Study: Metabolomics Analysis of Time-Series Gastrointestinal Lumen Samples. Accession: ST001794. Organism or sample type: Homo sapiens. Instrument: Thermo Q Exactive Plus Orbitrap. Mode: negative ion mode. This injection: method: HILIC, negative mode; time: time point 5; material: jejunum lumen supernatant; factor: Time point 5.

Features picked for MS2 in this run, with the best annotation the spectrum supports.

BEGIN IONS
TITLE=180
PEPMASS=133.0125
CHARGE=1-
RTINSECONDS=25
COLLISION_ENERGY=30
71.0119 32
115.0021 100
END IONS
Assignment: The ion is C4H5O5-. Confidence 0.92.
Peak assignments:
m/z 71.0119 C3H3O2- (loss of CH2O3)
m/z 115.0021 C4H3O4- (loss of H2O)

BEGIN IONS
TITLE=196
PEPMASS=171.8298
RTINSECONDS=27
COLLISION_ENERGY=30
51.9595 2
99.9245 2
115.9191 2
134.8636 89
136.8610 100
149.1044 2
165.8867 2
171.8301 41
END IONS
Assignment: Unassigned.

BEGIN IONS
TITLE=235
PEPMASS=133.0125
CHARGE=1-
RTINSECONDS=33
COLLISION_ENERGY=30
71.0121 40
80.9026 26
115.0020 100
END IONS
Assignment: The ion is C4H5O5-. Confidence 0.92.
Peak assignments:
m/z 71.0121 C3H3O2- (loss of CH2O3)
m/z 115.0020 C4H3O4- (loss of H2O)

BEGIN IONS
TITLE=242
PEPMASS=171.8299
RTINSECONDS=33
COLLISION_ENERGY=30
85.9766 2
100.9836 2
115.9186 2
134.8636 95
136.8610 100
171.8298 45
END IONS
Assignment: No annotation.

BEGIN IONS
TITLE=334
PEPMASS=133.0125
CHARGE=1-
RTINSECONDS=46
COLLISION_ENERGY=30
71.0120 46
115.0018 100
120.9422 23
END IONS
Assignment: The ion is C4H5O5-. Confidence 0.92.
Peak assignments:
m/z 71.0120 C3H3O2- (loss of CH2O3)
m/z 115.0018 C4H3O4- (loss of H2O)

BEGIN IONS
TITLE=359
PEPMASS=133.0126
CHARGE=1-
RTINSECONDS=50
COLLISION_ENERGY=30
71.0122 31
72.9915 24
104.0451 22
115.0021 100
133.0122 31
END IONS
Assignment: The ion is C4H5O5-. Confidence 1.00.
Peak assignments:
m/z 71.0122 C3H3O2- (loss of CH2O3)
m/z 72.9915 C2HO3- (loss of C2H4O2)
m/z 115.0021 C4H3O4- (loss of H2O)
m/z 133.0122 precursor

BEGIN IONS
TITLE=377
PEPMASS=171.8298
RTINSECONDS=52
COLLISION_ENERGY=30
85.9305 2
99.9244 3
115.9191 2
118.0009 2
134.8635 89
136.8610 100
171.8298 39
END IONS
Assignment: Unknown.

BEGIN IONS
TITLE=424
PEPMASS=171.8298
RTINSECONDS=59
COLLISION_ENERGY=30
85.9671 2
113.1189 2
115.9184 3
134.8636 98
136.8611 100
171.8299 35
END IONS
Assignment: Unassigned.

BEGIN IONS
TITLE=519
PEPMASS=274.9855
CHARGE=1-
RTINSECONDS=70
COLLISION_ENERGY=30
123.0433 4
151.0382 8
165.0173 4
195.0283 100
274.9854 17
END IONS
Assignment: C9H7O8S-; most likely C9H8O8S as [M-H]-. No structure assigned. Confidence 1.00.
Peak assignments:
m/z 151.0382 C8H7O3-
m/z 195.0283 C9H7O5- (loss of SO3)
m/z 274.9854 precursor
Structure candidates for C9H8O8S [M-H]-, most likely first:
3-[4-hydroxy-3-(sulfooxy)phenyl]-2-oxopropanoic acid, O=C(O)C(=O)Cc1ccc(O)c(OS(=O)(=O)O)c1 (0.13)
3-(4,5-dihydroxy-2-sulfooxyphenyl)prop-2-enoic acid, O=C(O)C=Cc1cc(O)c(O)cc1OS(=O)(=O)O (0.03)
other (0.84)

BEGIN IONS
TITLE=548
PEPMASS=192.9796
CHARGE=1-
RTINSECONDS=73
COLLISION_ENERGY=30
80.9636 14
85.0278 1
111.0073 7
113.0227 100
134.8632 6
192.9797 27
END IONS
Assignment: Best ion formula, uncertain: C5H5O6S-. Confidence 0.64.
Peak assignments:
m/z 80.9636 HO3S-
m/z 111.0073 C5H3O3- (loss of H2O3S)
m/z 113.0227 C5H5O3- (loss of SO3)
m/z 192.9797 precursor

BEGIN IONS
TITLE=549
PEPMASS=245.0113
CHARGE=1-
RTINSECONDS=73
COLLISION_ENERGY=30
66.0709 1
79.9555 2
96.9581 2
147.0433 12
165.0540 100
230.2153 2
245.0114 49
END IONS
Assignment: C9H9O6S-; most likely C9H10O6S as [M-H]-. No structure assigned. Class: Organic sulfuric acids and derivatives. Confidence 1.00.
Peak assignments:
m/z 147.0433 C9H7O2- (loss of H2O4S)
m/z 165.0540 C9H9O3- (loss of SO3)
m/z 245.0114 precursor

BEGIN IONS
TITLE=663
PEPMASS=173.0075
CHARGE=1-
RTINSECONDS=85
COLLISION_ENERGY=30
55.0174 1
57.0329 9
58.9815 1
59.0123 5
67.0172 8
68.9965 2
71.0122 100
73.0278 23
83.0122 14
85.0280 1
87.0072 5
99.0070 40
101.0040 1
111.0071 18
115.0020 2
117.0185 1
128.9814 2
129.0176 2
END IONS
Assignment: C6H5O6-; most likely C6H6O6 as [M-H]-. No structure assigned. Confidence 0.91.
Peak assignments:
m/z 57.0329 C3H5O-
m/z 59.0123 C2H3O2-
m/z 67.0172 C4H3O-
m/z 71.0122 C3H3O2-
m/z 73.0278 C3H5O2- (loss of C3O4)
m/z 83.0122 C4H3O2- (loss of C2H2O4)
m/z 87.0072 C3H3O3- (loss of C3H2O3)
m/z 99.0070 C4H3O3- (loss of C2H2O3)
m/z 111.0071 C5H3O3- (loss of CH2O3)

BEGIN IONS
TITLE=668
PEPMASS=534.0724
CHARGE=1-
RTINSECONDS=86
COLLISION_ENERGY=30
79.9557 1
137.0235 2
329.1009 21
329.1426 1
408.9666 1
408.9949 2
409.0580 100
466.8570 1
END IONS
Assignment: Not annotated.

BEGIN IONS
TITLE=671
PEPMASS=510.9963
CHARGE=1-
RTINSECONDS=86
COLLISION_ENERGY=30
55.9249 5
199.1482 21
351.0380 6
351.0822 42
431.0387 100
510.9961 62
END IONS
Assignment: Not annotated.

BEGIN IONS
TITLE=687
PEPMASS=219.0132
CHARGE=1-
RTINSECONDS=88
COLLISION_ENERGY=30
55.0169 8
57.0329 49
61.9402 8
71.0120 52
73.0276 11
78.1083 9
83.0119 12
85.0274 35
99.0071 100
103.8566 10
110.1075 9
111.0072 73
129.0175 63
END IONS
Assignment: The ion is C7H7O8-. Confidence 0.99.
Peak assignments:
m/z 55.0169 C3H3O-
m/z 57.0329 C3H5O-
m/z 71.0120 C3H3O2-
m/z 73.0276 C3H5O2-
m/z 83.0119 C4H3O2-
m/z 85.0274 C4H5O2-
m/z 99.0071 C4H3O3-
m/z 111.0072 C5H3O3-
m/z 129.0175 C5H5O4- (loss of C2H2O4)

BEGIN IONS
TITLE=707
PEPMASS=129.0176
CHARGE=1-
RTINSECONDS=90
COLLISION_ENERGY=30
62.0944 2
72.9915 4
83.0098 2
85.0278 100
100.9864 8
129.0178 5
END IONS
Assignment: The ion is C5H5O4-. Confidence 0.92.
Peak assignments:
m/z 72.9915 C2HO3- (loss of C3H4O)
m/z 85.0278 C4H5O2- (loss of CO2)
m/z 100.9864 C3HO4- (loss of C2H4)
m/z 129.0178 precursor

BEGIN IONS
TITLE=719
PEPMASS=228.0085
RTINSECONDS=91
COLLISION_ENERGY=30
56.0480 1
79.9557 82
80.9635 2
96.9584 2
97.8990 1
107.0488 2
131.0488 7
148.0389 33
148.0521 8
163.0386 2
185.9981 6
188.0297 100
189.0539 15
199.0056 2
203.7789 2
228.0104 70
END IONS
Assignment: Unknown.

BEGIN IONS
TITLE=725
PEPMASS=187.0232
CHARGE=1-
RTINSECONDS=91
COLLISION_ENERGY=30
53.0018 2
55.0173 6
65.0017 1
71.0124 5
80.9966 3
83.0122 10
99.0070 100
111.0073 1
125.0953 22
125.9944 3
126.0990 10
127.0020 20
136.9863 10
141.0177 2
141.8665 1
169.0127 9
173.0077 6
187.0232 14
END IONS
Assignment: The ion is C7H7O6-. Confidence 1.00.
Peak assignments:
m/z 55.0173 C3H3O-
m/z 71.0124 C3H3O2-
m/z 83.0122 C4H3O2-
m/z 99.0070 C4H3O3- (loss of C3H4O3)
m/z 127.0020 C5H3O4- (loss of C2H4O2)
m/z 169.0127 C7H5O5- (loss of H2O)
m/z 173.0077 C6H5O6- (loss of CH2)
m/z 187.0232 precursor

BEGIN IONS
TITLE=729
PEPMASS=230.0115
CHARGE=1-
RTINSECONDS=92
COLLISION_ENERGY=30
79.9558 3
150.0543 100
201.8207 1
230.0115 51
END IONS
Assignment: Paracetamol sulfate, CC(=O)Nc1ccc(OS(=O)(=O)O)cc1; C8H9NO5S, [M-H]-. No standard was run. Confidence 0.96.
Peak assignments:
m/z 150.0543 C8H8NO2- from *Oc1ccc(NC(C)=O)cc1
m/z 230.0115 precursor
Structure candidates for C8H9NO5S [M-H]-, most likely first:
Paracetamol sulfate, CC(=O)Nc1ccc(OS(=O)(=O)O)cc1 (0.96)
other (0.04)

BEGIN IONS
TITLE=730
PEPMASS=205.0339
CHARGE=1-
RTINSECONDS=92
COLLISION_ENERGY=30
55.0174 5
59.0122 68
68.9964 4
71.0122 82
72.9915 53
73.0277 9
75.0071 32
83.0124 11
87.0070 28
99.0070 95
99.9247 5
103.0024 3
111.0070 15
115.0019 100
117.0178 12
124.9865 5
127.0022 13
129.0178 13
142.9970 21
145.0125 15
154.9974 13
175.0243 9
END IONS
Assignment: The ion is C7H9O7-. Confidence 1.00.
Peak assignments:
m/z 55.0174 C3H3O-
m/z 59.0122 C2H3O2-
m/z 71.0122 C3H3O2-
m/z 72.9915 C2HO3-
m/z 73.0277 C3H5O2-
m/z 75.0071 C2H3O3-
m/z 83.0124 C4H3O2-
m/z 87.0070 C3H3O3-
m/z 99.0070 C4H3O3-
m/z 111.0070 C5H3O3- (loss of C2H6O4)
m/z 115.0019 C4H3O4- (loss of C3H6O3)
m/z 117.0178 C4H5O4- (loss of C3H4O3)
m/z 127.0022 C5H3O4- (loss of C2H6O3)
m/z 129.0178 C5H5O4- (loss of C2H4O3)
m/z 142.9970 C5H3O5- (loss of C2H6O2)
m/z 145.0125 C5H5O5- (loss of C2H4O2)
m/z 175.0243 C6H7O6- (loss of CH2O)

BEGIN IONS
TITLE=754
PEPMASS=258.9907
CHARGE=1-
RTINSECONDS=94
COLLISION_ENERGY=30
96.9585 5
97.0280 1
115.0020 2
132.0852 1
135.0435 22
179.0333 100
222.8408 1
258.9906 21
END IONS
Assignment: C9H7O7S-; most likely C9H8O7S as [M-H]-. No structure assigned. Confidence 1.00.
Peak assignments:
m/z 96.9585 HO4S-
m/z 135.0435 C8H7O2-
m/z 179.0333 C9H7O4- (loss of SO3)
m/z 258.9906 precursor

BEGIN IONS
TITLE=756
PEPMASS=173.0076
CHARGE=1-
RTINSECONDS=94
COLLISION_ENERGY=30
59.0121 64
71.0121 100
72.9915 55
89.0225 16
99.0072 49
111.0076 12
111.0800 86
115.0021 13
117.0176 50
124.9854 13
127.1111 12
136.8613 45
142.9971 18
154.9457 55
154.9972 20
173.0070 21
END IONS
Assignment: The ion is C6H5O6-. Confidence 1.00.
Peak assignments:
m/z 59.0121 C2H3O2-
m/z 71.0121 C3H3O2-
m/z 72.9915 C2HO3-
m/z 89.0225 C3H5O3- (loss of C3O3)
m/z 99.0072 C4H3O3- (loss of C2H2O3)
m/z 111.0076 C5H3O3- (loss of CH2O3)
m/z 115.0021 C4H3O4- (loss of C2H2O2)
m/z 117.0176 C4H5O4- (loss of C2O2)
m/z 142.9971 C5H3O5- (loss of CH2O)
m/z 173.0070 precursor

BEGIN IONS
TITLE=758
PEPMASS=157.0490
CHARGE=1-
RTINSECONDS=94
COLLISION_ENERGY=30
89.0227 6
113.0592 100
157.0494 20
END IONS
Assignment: The ion is C7H9O4-. Confidence 1.00.
Peak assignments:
m/z 89.0227 C3H5O3- (loss of C4H4O)
m/z 113.0592 C6H9O2- (loss of CO2)
m/z 157.0494 precursor

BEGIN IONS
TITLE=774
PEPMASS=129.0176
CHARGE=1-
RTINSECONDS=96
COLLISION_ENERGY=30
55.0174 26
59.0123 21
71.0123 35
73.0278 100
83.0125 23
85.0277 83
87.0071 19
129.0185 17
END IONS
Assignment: The ion is C5H5O4-. Possibly formed in the source. Confidence 1.00.
Peak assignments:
m/z 55.0174 C3H3O- (loss of C2H2O3)
m/z 59.0123 C2H3O2- (loss of C3H2O2)
m/z 71.0123 C3H3O2- (loss of C2H2O2)
m/z 73.0278 C3H5O2- (loss of C2O2)
m/z 83.0125 C4H3O2- (loss of CH2O2)
m/z 85.0277 C4H5O2- (loss of CO2)
m/z 87.0071 C3H3O3- (loss of C2H2O)
m/z 129.0185 precursor

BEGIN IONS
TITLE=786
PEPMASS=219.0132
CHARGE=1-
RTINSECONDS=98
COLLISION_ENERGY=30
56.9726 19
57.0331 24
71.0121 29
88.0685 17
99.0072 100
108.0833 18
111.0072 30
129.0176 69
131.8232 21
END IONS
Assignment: The ion is C7H7O8-. Confidence 0.99.
Peak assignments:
m/z 57.0331 C3H5O-
m/z 71.0121 C3H3O2-
m/z 99.0072 C4H3O3-
m/z 111.0072 C5H3O3-
m/z 129.0176 C5H5O4- (loss of C2H2O4)
